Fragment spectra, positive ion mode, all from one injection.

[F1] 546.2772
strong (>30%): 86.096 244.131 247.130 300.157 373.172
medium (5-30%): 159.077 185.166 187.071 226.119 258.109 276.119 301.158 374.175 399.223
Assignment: Likely formula C23H39N5O10 ([M+H]+, ion C23H40N5O10+). RT = 116 s.
Peak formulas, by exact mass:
  86.096: C5H12N+
  159.077: C6H11N2O3+
  187.071: C7H11N2O4+
  226.119: C10H16N3O3+
  247.130: C10H19N2O5+
  258.109: C10H16N3O5+
  276.119: C10H18N3O6+
  300.157: C13H22N3O5+
  373.172: C15H25N4O7+

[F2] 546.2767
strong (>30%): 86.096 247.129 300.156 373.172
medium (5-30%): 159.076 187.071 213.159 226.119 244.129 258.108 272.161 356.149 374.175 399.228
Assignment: Likely formula C23H39N5O10 ([M+H]+, ion C23H40N5O10+). RT = 117 s.
Peak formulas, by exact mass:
  86.096: C5H12N+
  159.076: C6H11N2O3+
  187.071: C7H11N2O4+
  226.119: C10H16N3O3+
  244.129: C10H18N3O4+
  247.129: C10H19N2O5+
  258.108: C10H16N3O5+
  272.161: C12H22N3O4+
  300.156: C13H22N3O5+
  356.149: C20H22NO5+
  373.172: C15H25N4O7+

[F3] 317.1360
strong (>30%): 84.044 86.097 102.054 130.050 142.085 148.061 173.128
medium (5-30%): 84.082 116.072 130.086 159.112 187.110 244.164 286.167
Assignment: Likely formula C13H20N2O7 ([M+H]+, ion C13H21N2O7+). Likely class: Carboxylic acids and derivatives. RT = 119 s.
Peak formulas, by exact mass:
  84.044: C4H6NO+
  86.097: C5H12N+
  102.054: C4H8NO2+
  116.072: C5H10NO2+
  130.050: C5H8NO3+
  130.086: C6H12NO2+
  142.085: C7H12NO2+
  148.061: C5H10NO4+
  159.112: C7H15N2O2+
  173.128: C8H17N2O2+

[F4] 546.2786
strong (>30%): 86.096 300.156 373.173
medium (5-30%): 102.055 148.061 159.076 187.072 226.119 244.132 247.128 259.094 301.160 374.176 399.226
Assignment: Likely formula C23H39N5O10 ([M+H]+, ion C23H40N5O10+). RT = 120 s.
Peak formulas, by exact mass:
  86.096: C5H12N+
  102.055: C4H8NO2+
  159.076: C6H11N2O3+
  187.072: C7H11N2O4+
  226.119: C10H16N3O3+
  247.128: C10H19N2O5+
  259.094: C10H15N2O6+
  300.156: C13H22N3O5+
  373.173: C15H25N4O7+

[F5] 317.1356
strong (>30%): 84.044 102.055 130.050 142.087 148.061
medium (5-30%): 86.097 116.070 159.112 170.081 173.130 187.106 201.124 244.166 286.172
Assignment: Likely formula C13H20N2O7 ([M+H]+, ion C13H21N2O7+). Likely class: Carboxylic acids and derivatives. RT = 120 s.
Peak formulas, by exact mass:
  84.044: C4H6NO+
  86.097: C5H12N+
  102.055: C4H8NO2+
  116.070: C5H10NO2+
  130.050: C5H8NO3+
  142.087: C7H12NO2+
  148.061: C5H10NO4+
  159.112: C7H15N2O2+
  170.081: C8H12NO3+
  201.124: C9H17N2O3+

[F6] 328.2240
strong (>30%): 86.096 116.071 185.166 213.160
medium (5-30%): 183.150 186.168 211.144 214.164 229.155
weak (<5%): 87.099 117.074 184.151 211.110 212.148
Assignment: Composition C16H30N3O4+; not identified further. Likely class: Carboxylic acids and derivatives. RT = 122 s.
Peak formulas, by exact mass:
  86.096: C5H12N+
  116.071: C5H10NO2+
  183.150: C10H19N2O+
  185.166: C10H21N2O+
  211.144: C11H19N2O2+
  213.160: C11H21N2O2+
  229.155: C11H21N2O3+ (C5H9NO lost)

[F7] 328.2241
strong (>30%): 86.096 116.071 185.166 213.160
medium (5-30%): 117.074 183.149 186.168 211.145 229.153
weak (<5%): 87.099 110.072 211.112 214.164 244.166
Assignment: Composition C16H30N3O4+; not identified further. RT = 124 s.
Peak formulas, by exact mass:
  86.096: C5H12N+
  116.071: C5H10NO2+
  183.149: C10H19N2O+
  185.166: C10H21N2O+
  211.145: C11H19N2O2+
  213.160: C11H21N2O2+

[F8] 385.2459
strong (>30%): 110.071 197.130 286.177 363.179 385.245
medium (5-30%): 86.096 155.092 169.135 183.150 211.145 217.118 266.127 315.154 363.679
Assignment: Likely formula C18H32N4O5 ([M+H]+, ion C18H33N4O5+). RT = 125 s.
Peak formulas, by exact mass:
  86.096: C5H12N+
  110.071: C5H8N3+
  155.092: C6H11N4O+
  169.135: C9H17N2O+
  183.150: C10H19N2O+
  197.130: C10H17N2O2+
  211.145: C11H19N2O2+
  217.118: C9H17N2O4+
  266.127: C13H18N2O4+•
  286.177: C13H24N3O4+ (C5H9NO lost)
  385.245: C18H33N4O5+ precursor
Candidates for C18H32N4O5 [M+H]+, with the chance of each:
  CC(C)CC(NC(=O)C1CCCN1C(=O)C(N)C(C)C)C(=O)NCC(=O)O (in silico) (15%)
  CCC(C)C(NC(=O)C1CCCN1C(=O)C(N)C(C)C)C(=O)NCC(=O)O (in silico) (4%)
  none of these (81%)

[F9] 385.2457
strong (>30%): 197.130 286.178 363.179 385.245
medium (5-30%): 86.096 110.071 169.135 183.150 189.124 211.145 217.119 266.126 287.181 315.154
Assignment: Likely formula C18H32N4O5 ([M+H]+, ion C18H33N4O5+). RT = 126 s.
Peak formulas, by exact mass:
  86.096: C5H12N+
  110.071: C5H8N3+
  169.135: C9H17N2O+
  183.150: C10H19N2O+
  189.124: C8H17N2O3+
  197.130: C10H17N2O2+
  211.145: C11H19N2O2+
  217.119: C9H17N2O4+
  266.126: C13H18N2O4+•
  385.245: C18H33N4O5+ precursor
Candidates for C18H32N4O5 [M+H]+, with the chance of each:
  CC(C)CC(NC(=O)C1CCCN1C(=O)C(N)C(C)C)C(=O)NCC(=O)O (in silico) (15%)
  CCC(C)C(NC(=O)C1CCCN1C(=O)C(N)C(C)C)C(=O)NCC(=O)O (in silico) (4%)
  none of these (81%)

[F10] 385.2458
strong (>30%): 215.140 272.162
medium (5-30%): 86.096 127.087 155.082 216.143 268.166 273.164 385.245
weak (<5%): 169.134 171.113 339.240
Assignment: Likely formula C18H32N4O5 ([M+H]+, ion C18H33N4O5+). RT = 141 s.
Peak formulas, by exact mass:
  86.096: C5H12N+
  127.087: C6H11N2O+
  155.082: C7H11N2O2+
  169.134: C9H17N2O+
  215.140: C10H19N2O3+
  268.166: C13H22N3O3+
  272.162: C12H22N3O4+
  385.245: C18H33N4O5+ precursor
Candidates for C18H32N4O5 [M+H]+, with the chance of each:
  CCC(C)C(N)C(=O)NCC(=O)N1CCCC1C(=O)NC(C(=O)O)C(C)C (in silico) (11%)
  CC(C)CC(N)C(=O)NCC(=O)N1CCCC1C(=O)NC(C(=O)O)C(C)C (in silico) (11%)
  none of these (78%)

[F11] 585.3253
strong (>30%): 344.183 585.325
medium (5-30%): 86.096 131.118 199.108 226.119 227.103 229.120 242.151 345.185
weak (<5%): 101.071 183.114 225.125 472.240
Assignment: Likely formula C26H44N6O9 ([M+H]+, ion C26H45N6O9+). RT = 142 s.
Peak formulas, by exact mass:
  86.096: C5H12N+
  131.118: C6H15N2O+
  199.108: C9H15N2O3+
  226.119: C10H16N3O3+
  242.151: C11H20N3O3+
  344.183: C15H26N3O6+
  472.240: C20H34N5O8+
  585.325: C26H45N6O9+ precursor
Candidates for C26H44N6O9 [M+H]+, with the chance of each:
  CC(C)CC(N)C(=O)NC(CCC(N)=O)C(=O)N1CCCC1C(=O)NC(CCC(=O)O)C(=O)NC(C(=O)O)C(C)C (in silico) (11%)
  CCC(C)C(N)C(=O)NC(CCC(N)=O)C(=O)N1CCCC1C(=O)NC(CCC(=O)O)C(=O)NC(C(=O)O)C(C)C (in silico) (7%)
  none of these (82%)

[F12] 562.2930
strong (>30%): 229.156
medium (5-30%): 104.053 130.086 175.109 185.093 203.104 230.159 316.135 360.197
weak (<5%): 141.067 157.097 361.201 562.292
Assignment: Likely formula C24H43N5O8S ([M+H]+, ion C24H44N5O8S+). RT = 151 s.
Peak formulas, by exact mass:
  104.053: C4H10NS+
  130.086: C6H12NO2+
  175.109: C7H15N2O3+
  185.093: C8H13N2O3+
  203.104: C8H15N2O4+
  229.156: C11H21N2O3+
  562.292: C24H44N5O8S+ precursor

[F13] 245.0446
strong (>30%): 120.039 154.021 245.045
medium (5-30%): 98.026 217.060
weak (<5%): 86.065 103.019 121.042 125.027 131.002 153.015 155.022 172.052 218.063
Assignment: No annotation. RT = 157 s

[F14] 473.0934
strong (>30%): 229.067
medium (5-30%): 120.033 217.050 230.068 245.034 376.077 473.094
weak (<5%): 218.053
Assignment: Unknown. RT = 160 s

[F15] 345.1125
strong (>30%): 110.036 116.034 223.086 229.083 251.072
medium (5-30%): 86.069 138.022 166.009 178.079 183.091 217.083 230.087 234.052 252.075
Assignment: No annotation. RT = 160 s

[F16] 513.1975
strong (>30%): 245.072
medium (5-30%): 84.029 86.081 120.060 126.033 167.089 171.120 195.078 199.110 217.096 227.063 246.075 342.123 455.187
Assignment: Unassigned. RT = 162 s

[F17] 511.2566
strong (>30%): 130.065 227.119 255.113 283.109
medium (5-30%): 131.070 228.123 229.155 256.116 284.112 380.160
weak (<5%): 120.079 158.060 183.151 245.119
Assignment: Likely formula C27H34N4O6 ([M+H]+, ion C27H35N4O6+). RT = 182 s.
Peak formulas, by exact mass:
  130.065: C9H8N+
  227.119: C14H15N2O+
  229.155: C11H21N2O3+
  255.113: C15H15N2O2+
  283.109: C16H15N2O3+
  380.160: C21H22N3O4+

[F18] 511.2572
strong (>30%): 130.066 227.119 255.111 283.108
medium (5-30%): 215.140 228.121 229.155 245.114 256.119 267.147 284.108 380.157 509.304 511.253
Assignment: Likely formula C27H34N4O6 ([M+H]+, ion C27H35N4O6+). RT = 183 s.
Peak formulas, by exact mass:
  130.066: C9H8N+
  215.140: C10H19N2O3+
  227.119: C14H15N2O+
  229.155: C11H21N2O3+
  245.114: C10H17N2O5+
  255.111: C15H15N2O2+
  256.119: C12H18NO5+
  283.108: C16H15N2O3+
  511.253: C27H35N4O6+ precursor

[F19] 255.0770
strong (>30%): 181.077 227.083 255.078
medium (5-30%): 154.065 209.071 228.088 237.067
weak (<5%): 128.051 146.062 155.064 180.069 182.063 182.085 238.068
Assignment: Composition C14H11N2O3+; not identified further. RT = 191 s.
Peak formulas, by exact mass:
  154.065: C11H8N+
  181.077: C12H9N2+ (C2H2O3 lost)
  209.071: C13H9N2O+ (CH2O2 lost)
  227.083: C13H11N2O2+ (CO lost)
  237.067: C14H9N2O2+ (H2O lost)
  255.078: C14H11N2O3+ precursor

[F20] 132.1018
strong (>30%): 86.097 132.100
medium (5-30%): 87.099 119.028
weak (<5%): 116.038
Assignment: Likely formula C6H13NO2 ([M+H]+, ion C6H14NO2+). RT = 191 s.
Peak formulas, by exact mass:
  86.097: C5H12N+ (CH2O2 lost)
Candidates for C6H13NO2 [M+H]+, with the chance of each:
  Leucine, CC(C)CC(N)C(=O)O (34%)
  none of these (66%)

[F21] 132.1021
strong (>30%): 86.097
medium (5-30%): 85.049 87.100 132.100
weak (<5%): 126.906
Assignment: Likely formula C6H13NO2 ([M+H]+, ion C6H14NO2+). RT = 193 s.
Peak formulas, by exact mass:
  86.097: C5H12N+ (CH2O2 lost)
Candidates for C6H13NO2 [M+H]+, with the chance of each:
  Leucine, CC(C)CC(N)C(=O)O (34%)
  none of these (66%)

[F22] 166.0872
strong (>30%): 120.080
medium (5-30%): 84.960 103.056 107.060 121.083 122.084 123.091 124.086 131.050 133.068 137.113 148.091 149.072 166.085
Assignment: Likely formula C9H11NO2 ([M+H]+, ion C9H12NO2+). RT = 196 s.
Peak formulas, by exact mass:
  120.080: C8H10N+ (CH2O2 lost)
  131.050: C9H7O+ (H2O + NH3 lost)
  166.085: C9H12NO2+ precursor
Candidates, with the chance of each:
  Phenylalanine, NC(Cc1ccccc1)C(=O)O as [M+H]+ (21%)
  Cinnamic acid, O=C(O)C=Cc1ccccc1 as [M+NH4]+ (5%)
  none of these (74%)

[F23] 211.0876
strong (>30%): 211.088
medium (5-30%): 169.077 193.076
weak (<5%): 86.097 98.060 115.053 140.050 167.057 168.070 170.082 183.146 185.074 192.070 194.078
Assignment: Best structure, with high confidence: 1-acetyl beta carboline, CC(=O)c1nccc2c1[nH]c1ccccc12 (C13H10N2O, [M+H]+). RT = 202 s.
Peak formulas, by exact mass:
  115.053: C9H7+ (C4H4N2O lost)
  140.050: C10H6N+ (C3H5NO lost)
  169.077: C11H9N2+ (C2H2O lost)
  193.076: C13H9N2+ (H2O lost)
  211.088: C13H11N2O+ precursor
Candidates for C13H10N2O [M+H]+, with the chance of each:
  1-acetyl beta carboline, CC(=O)c1nccc2c1[nH]c1ccccc12 (94%)
  none of these (6%)

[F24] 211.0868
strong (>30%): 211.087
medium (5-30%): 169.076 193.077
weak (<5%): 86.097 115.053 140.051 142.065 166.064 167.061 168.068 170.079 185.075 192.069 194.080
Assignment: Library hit: 1-acetyl beta carboline; C13H10N2O; [M+H]+; CC(=O)c1nccc2c1[nH]c1ccccc12. RT = 203 s.
Peak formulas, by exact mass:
  166.064: C12H8N+ (CH3NO lost)
  167.061: C11H7N2+ (C2H4O lost)
  169.076: C11H9N2+ (C2H2O lost)
  192.069: C13H8N2+•
  193.077: C13H9N2+ (H2O lost)
  211.087: C13H11N2O+ precursor

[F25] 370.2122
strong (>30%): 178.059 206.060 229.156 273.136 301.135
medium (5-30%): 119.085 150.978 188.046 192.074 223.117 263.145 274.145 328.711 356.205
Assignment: Not annotated. RT = 207 s

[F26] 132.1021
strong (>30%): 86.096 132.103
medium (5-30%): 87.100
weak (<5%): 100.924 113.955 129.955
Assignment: Likely formula C6H13NO2 ([M+H]+, ion C6H14NO2+). RT = 217 s.
Peak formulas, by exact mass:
  86.096: C5H12N+ (CH2O2 lost)
  132.103: C6H14NO2+ precursor
Candidates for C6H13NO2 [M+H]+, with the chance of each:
  Leucine, CC(C)CC(N)C(=O)O (35%)
  none of these (65%)

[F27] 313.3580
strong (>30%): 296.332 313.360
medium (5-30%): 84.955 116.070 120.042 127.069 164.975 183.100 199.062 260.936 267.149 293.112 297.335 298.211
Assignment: Composition C20H45N2+; not identified further. RT = 238 s.
Peak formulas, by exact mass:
  296.332: C20H42N+ (NH3 lost)
  313.360: C20H45N2+ precursor

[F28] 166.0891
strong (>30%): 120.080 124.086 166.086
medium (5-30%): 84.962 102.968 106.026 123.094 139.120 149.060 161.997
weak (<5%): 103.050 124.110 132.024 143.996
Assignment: Not annotated. RT = 261 s

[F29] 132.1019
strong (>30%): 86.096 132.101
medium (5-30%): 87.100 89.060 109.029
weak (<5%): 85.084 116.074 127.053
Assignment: Likely formula C6H13NO2 ([M+H]+, ion C6H14NO2+). RT = 270 s.
Peak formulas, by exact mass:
  86.096: C5H12N+ (CH2O2 lost)
  89.060: C4H9O2+ (C2H5N lost)
  132.101: C6H14NO2+ precursor
Candidates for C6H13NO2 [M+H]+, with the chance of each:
  Leucine, CC(C)CC(N)C(=O)O (22%)
  Isoleucine, CCC(C)C(N)C(=O)O (9%)
  none of these (69%)

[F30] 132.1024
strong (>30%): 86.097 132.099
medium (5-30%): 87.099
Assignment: Likely formula C6H13NO2 ([M+H]+, ion C6H14NO2+). RT = 272 s.
Peak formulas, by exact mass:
  86.097: C5H12N+ (CH2O2 lost)
Candidates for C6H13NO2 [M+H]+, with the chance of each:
  Leucine, CC(C)CC(N)C(=O)O (28%)
  Isoleucine, CCC(C)C(N)C(=O)O (8%)
  none of these (64%)

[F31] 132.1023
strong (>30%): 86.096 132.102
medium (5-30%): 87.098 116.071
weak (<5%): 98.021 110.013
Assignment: Likely formula C6H13NO2 ([M+H]+, ion C6H14NO2+). RT = 284 s.
Peak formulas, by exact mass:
  86.096: C5H12N+ (CH2O2 lost)
  116.071: C5H10NO2+ (CH4 lost)
  132.102: C6H14NO2+ precursor
Candidates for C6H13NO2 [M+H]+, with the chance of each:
  Leucine, CC(C)CC(N)C(=O)O (34%)
  Isoleucine, CCC(C)C(N)C(=O)O (5%)
  none of these (61%)

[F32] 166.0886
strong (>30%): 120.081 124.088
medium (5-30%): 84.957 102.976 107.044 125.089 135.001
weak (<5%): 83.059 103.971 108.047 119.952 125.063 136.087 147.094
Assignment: No confident match or formula. RT = 294 s

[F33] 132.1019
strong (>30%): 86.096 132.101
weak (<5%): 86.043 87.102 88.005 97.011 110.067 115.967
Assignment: Likely formula C6H13NO2 ([M+H]+, ion C6H14NO2+). Likely class: Carboxylic acids and derivatives. RT = 305 s.
Peak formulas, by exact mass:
  86.096: C5H12N+ (CH2O2 lost)
  132.101: C6H14NO2+ precursor
Candidates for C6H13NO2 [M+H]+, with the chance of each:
  Leucine, CC(C)CC(N)C(=O)O (35%)
  Isoleucine, CCC(C)C(N)C(=O)O (5%)
  none of these (60%)

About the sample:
Source: Escherichia coli
MS platform: maXis 4G
Preparation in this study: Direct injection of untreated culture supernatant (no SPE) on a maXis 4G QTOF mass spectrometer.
Material: culture supernatant
Extract: untreated, no SPE
Setting: American Gut bloom isolates
Method: direct injection, maXis 4G
Title: AMG Bloom Attack untreated supernatant
Repository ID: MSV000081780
